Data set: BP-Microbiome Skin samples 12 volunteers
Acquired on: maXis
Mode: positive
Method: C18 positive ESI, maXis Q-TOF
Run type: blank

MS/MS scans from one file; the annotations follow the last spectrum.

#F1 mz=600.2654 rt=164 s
85.029 = 51 C4H5O2+ / 116.900 = 55 / 125.097 = 44 C8H13O+ / 145.069 = 46 / 156.056 = 50 / 169.068 = 60 /
187.076 = 83 C12H11O2+ / 192.114 = 50 / 204.078 = 72 / 219.064 = 46 C12H11O4+ / 219.101 = 140 C13H15O3+ / 222.128 = 47 C16H16N+ /
230.858 = 52 / 231.100 = 88 C14H15O3+ / 232.103 = 63 / 249.057 = 63 / 249.112 = 1000 C14H17O4+ / 250.062 = 76 /
250.115 = 199 / 251.128 = 115 C14H19O4+ / 252.126 = 59 / 252.150 = 47 / 263.165 = 54 C16H23O3+ / 265.112 = 72 /
267.124 = 446 C14H19O5+ / 268.126 = 159 / 271.108 = 43 / 334.109 = 46 / 354.164 = 44 / 367.197 = 48 C16H31O9+ /
373.163 = 46 C21H25O6+ / 385.168 = 48 C15H29O11+ / 385.240 = 47 / 405.152 = 46 C21H25O8+ (loss of C7H17NO5) / 489.588 = 44 / 565.118 = 44
#F2 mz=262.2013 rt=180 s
85.063 = 95 / 93.070 = 71 C7H9+ (loss of C6H19NO4) / 97.103 = 79 / 99.081 = 83 C6H11O+ (loss of C7H17NO3) / 109.102 = 193 C8H13+ (loss of C5H15NO4) / 121.100 = 83 C9H13+ (loss of C4H15NO4) /
123.080 = 75 C8H11O+ (loss of C5H17NO3) / 124.116 = 61 / 125.097 = 136 C8H13O+ (loss of C5H15NO3) / 127.074 = 116 C7H11O2+ (loss of C6H17NO2) / 127.112 = 206 C8H15O+ (loss of C5H13NO3) / 127.138 = 117 /
128.122 = 69 / 139.114 = 94 / 140.125 = 62 / 142.186 = 73 / 147.143 = 102 / 151.112 = 135 C10H15O+ (loss of C3H13NO3) /
152.116 = 72 / 163.145 = 62 / 168.108 = 62 / 170.127 = 68 / 171.101 = 147 / 189.113 = 165 C9H17O4+ (loss of C4H11N) /
191.144 = 120 C13H19O+ (loss of H9NO3) / 192.155 = 100 / 209.155 = 369 C13H21O2+ (loss of 2 H2O + NH3) / 210.156 = 90 / 226.161 = 109 / 227.126 = 180 /
227.164 = 1000 C13H23O3+ (loss of H2O + NH3) / 228.166 = 276 / 229.173 = 62 / 234.171 = 103 C11H24NO4+ (loss of C2H4) / 244.112 = 64 / 245.136 = 303
#F3 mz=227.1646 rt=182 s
84.066 = 84 / 96.087 = 70 / 97.064 = 71 C6H9O+ (loss of C7H14O2) / 99.044 = 71 C5H7O2+ (loss of C8H16O) / 99.078 = 125 / 101.060 = 73 C5H9O2+ (loss of C8H14O) /
105.070 = 94 C8H9+ (loss of C5H14O3) / 109.101 = 629 C8H13+ (loss of C5H10O3) / 114.089 = 66 / 117.094 = 78 / 119.085 = 108 C9H11+ (loss of C4H12O3) / 121.102 = 126 C9H13+ (loss of C4H10O3) /
123.079 = 117 C8H11O+ (loss of C5H12O2) / 125.095 = 141 C8H13O+ (loss of C5H10O2) / 127.111 = 1000 C8H15O+ (loss of C5H8O2) / 128.116 = 130 / 133.101 = 161 C10H13+ (loss of C3H10O3) / 139.133 = 67 /
140.049 = 73 / 142.103 = 76 / 149.061 = 75 / 150.138 = 92 / 151.111 = 288 C10H15O+ (loss of C3H8O2) / 153.089 = 245 C9H13O2+ (loss of C4H10O) /
164.104 = 63 / 165.133 = 75 / 167.110 = 63 / 167.144 = 277 C11H19O+ (loss of C2H4O2) / 191.142 = 281 C13H19O+ (loss of 2 H2O) / 203.070 = 81 /
203.092 = 75 / 209.117 = 90 / 209.153 = 786 C13H21O2+ (loss of H2O) / 210.154 = 249 / 211.131 = 78 C12H19O3+ (loss of CH4) / 227.165 = 611 C13H23O3+ precursor
#F4 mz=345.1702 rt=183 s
105.066 = 75 / 109.031 = 65 / 114.093 = 63 / 120.055 = 56 / 121.977 = 71 / 133.063 = 112 C9H9O+ /
135.084 = 72 / 137.060 = 1000 C8H9O2+ / 138.061 = 120 / 139.039 = 84 C7H7O3+ / 145.069 = 58 / 149.056 = 106 /
151.077 = 61 / 163.077 = 277 / 164.081 = 66 / 165.055 = 66 C9H9O3+ (loss of C11H16O2) / 175.072 = 68 / 181.047 = 97 /
185.095 = 75 C13H13O+ (loss of C7H12O4) / 189.093 = 62 / 194.072 = 56 / 203.109 = 62 / 210.164 = 61 / 220.089 = 108 /
233.056 = 59 / 269.161 = 94 / 275.133 = 59 / 281.087 = 94 / 295.132 = 137 C19H19O3+ (loss of CH6O2) / 295.194 = 125 /
296.138 = 80 / 301.091 = 57 / 312.199 = 71 / 313.746 = 75 / 321.106 = 78 / 328.165 = 106
#F5 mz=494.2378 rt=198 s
105.070 = 109 C8H9+ / 107.049 = 792 C7H7O+ / 108.052 = 138 / 121.066 = 200 C8H9O+ / 133.065 = 590 C9H9O+ / 134.071 = 112 /
149.061 = 151 / 150.065 = 123 / 151.041 = 105 / 165.092 = 271 C10H13O2+ / 177.092 = 117 C11H13O2+ / 181.053 = 317 /
191.107 = 96 C12H15O2+ / 195.038 = 96 / 209.074 = 105 / 236.015 = 96 / 251.082 = 110 / 267.159 = 107 C15H23O4+ /
268.151 = 116 / 281.150 = 236 / 297.149 = 1000 C19H21O3+ (loss of C6H15NO6) / 297.193 = 168 / 298.153 = 231 / 307.200 = 110 /
313.141 = 98 C19H21O4+ (loss of C6H15NO5) / 315.161 = 746 C19H23O4+ (loss of C6H13NO5) / 316.159 = 123 C11H26NO9+ (loss of C14H10) / 318.937 = 110 / 339.161 = 126 / 343.112 = 98 /
345.114 = 96 / 395.480 = 100 / 453.075 = 96 / 463.266 = 112 / 473.228 = 103 / 491.245 = 103
#F6 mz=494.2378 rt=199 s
107.049 = 416 C7H7O+ / 108.054 = 119 / 133.064 = 419 C9H9O+ / 134.068 = 148 / 137.059 = 58 C8H9O2+ / 149.063 = 141 /
151.048 = 59 / 154.068 = 65 / 165.090 = 174 C10H13O2+ / 167.073 = 78 / 169.048 = 59 C8H9O4+ / 177.086 = 163 /
181.056 = 61 / 185.166 = 68 / 190.967 = 70 / 191.105 = 156 C12H15O2+ / 220.074 = 61 C15H10NO+ / 237.090 = 109 C16H13O2+ /
259.127 = 73 / 262.147 = 61 / 279.143 = 69 C12H23O7+ / 282.161 = 64 / 283.154 = 62 C15H23O5+ / 295.137 = 172 C12H23O8+ (loss of C13H13NO) /
295.181 = 64 / 297.149 = 490 C19H21O3+ (loss of C6H15NO6) / 298.150 = 217 / 299.151 = 62 / 311.230 = 85 / 315.159 = 1000 C19H23O4+ (loss of C6H13NO5) /
316.162 = 390 / 317.166 = 59 / 318.177 = 78 / 339.076 = 68 / 401.671 = 63 / 455.100 = 57
#F7 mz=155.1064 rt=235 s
83.046 = 532 / 85.027 = 449 C4H5O2+ (loss of C5H10) / 91.053 = 275 C7H7+ (loss of C2H8O2) / 95.088 = 569 / 96.093 = 569 / 109.102 = 422 C8H13+ (loss of CH2O2) /
117.939 = 422 / 127.113 = 431 C8H15O+ (loss of CO) / 137.097 = 679 C9H13O+ (loss of H2O) / 155.105 = 1000 C9H15O2+ precursor
#F8 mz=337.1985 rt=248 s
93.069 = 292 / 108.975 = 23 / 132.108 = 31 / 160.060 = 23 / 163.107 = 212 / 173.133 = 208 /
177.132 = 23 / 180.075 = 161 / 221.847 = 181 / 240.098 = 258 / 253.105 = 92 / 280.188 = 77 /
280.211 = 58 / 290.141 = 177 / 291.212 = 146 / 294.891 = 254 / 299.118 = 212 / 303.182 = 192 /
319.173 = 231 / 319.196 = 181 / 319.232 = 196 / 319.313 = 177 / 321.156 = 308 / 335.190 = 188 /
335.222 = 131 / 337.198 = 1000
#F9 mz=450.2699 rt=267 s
87.872 = 39 / 95.055 = 37 / 97.099 = 89 / 107.081 = 64 / 111.081 = 35 / 125.060 = 34 /
125.094 = 97 / 143.124 = 34 / 149.953 = 34 / 153.093 = 46 / 154.946 = 37 / 162.932 = 40 /
171.102 = 192 C9H15O3+ / 172.119 = 39 / 189.115 = 108 / 211.131 = 37 / 217.079 = 38 / 227.128 = 628 C12H19O4+ /
227.167 = 33 / 228.134 = 90 / 229.135 = 31 / 241.131 = 33 / 245.138 = 556 C12H21O5+ / 246.145 = 55 /
263.142 = 79 / 263.184 = 35 / 335.182 = 33 / 335.218 = 31 / 397.225 = 159 C21H33O7+ (loss of 2 H2O + NH3) / 398.229 = 81 /
415.233 = 1000 C21H35O8+ (loss of H2O + NH3) / 416.234 = 264 / 417.242 = 55 / 417.339 = 40 / 418.249 = 32 / 433.257 = 38
#F10 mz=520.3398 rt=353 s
104.108 = 652 C5H14NO+ / 161.128 = 184 / 163.074 = 160 C10H11O2+ / 169.120 = 163 / 171.010 = 184 / 179.145 = 227 /
184.074 = 652 / 191.107 = 291 C12H15O2+ / 207.012 = 156 / 220.945 = 174 / 232.977 = 174 / 233.193 = 152 /
235.030 = 160 / 265.111 = 206 / 276.979 = 213 / 297.206 = 202 C17H29O4+ / 312.034 = 195 / 317.203 = 156 /
321.213 = 156 / 338.282 = 230 / 369.188 = 170 / 370.143 = 192 / 421.222 = 174 / 445.268 = 152 C23H42O6P+ (loss of C3H9NO) /
461.120 = 160 / 467.339 = 170 / 483.288 = 170 / 485.283 = 188 / 498.486 = 262 / 501.336 = 199 /
502.369 = 230 / 507.505 = 167 / 509.492 = 241 / 517.302 = 177 / 518.284 = 163 / 520.339 = 1000 C26H51NO7P+ precursor
#F11 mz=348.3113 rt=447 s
95.084 = 336 C7H11+ / 99.123 = 256 / 111.117 = 284 C8H15+ / 113.026 = 242 / 122.070 = 171 / 125.135 = 270 /
133.088 = 228 / 137.131 = 180 C10H17+ / 151.100 = 308 / 183.145 = 133 / 239.238 = 702 C16H31O+ (loss of C3H11NO3) / 239.273 = 270 C17H35+ (loss of C2H7NO4) /
241.242 = 161 / 257.246 = 185 C16H33O2+ (loss of C3H9NO2) / 275.206 = 299 / 275.259 = 218 C16H35O3+ (loss of C3H7NO) / 279.207 = 62 / 283.256 = 355 /
313.275 = 1000 C19H37O3+ (loss of H2O + NH3) / 313.310 = 256 / 314.283 = 242 / 331.285 = 393 C19H39O4+ (loss of NH3) / 331.379 = 104

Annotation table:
F1 (600.2654): [M+NH4]+ of C28H38O13: Lyoniresinol 9'-glucoside, COc1cc(C2c3c(cc(OC)c(O)c3OC)CC(CO)C2COC2OC(CO)C(O)C(O)C2O)cc(OC)c1O, or an isomer much like it. Confidence 0.97.
Chance of each structure for C28H38O13 [M+NH4]+: Lyoniresinol 9'-glucoside, COc1cc(C2c3c(cc(OC)c(O)c3OC)CC(CO)C2COC2OC(CO)C(O)C(O)C2O)cc(OC)c1O: 0.45; Lyoniresinol 9-glucoside, COc1cc(C2c3c(cc(OC)c(O)c3OC)CC(COC3OC(CO)C(O)C(O)C3O)C2CO)cc(OC)c1O: 0.15; COc1cc(C2c3c(cc(OC)c(OC)c3O)CC(COC3OC(CO)C(O)C(O)C3O)C2CO)cc(O)c1OC: 0.06; not listed: 0.34
F2 (262.2013): Ion C13H28NO4+, likely [M+NH4]+ of C13H24O4; structure open.
F3 (227.1646): The ion is C13H23O3+.
F4 (345.1702): The ion is C20H25O5+. Confidence 1.00.
Chance of each structure: Secoisolariciresinol, COc1cc(CC(CO)C(CO)Cc2ccc(O)c(OC)c2)ccc1O as [M+H-H2O]+: 0.09; 3,4-Divanillyltetrahydrofuran, COc1cc(CC2COCC2Cc2ccc(O)c(OC)c2)ccc1O as [M+H]+: 0.05; not listed: 0.86
F5 (494.2378): The ion is C25H36NO9+. Class: Diarylheptanoids.
F6 (494.2378): The ion is C25H36NO9+. Class: Diarylheptanoids.
F7 (155.1064): Ion C9H15O2+, likely [M+H]+ of C9H14O2; structure open.
Chance of each structure for C9H14O2 [M+H]+: CC1=C(O)C(=O)CC(C)(C)C1: 0.25; Levodione, CC1CC(=O)CC(C)(C)C1=O: 0.05; 3,5,5-Trimethyl-1,2-cyclohexanedione, CC1CC(C)(C)CC(=O)C1=O: 0.04; not listed: 0.66
F8 (337.1985): Unassigned.
F9 (450.2699): Ion formula probably C21H40NO9+.
F10 (520.3398): LPC 18:2, C26H50NO7P, [M+H]+; lysophosphatidylcholine by its class-specific fragments.
F11 (348.3113): Ion C19H42NO4+, likely [M+NH4]+ of C19H38O4; structure open.
Chance of each structure for C19H38O4 [M+NH4]+: 3-[(E)-5-hydroxyhexadec-6-enoxy]propane-1,2-diol, CCCCCCCCCC=CC(O)CCCCOCC(O)CO: 0.32; not listed: 0.68
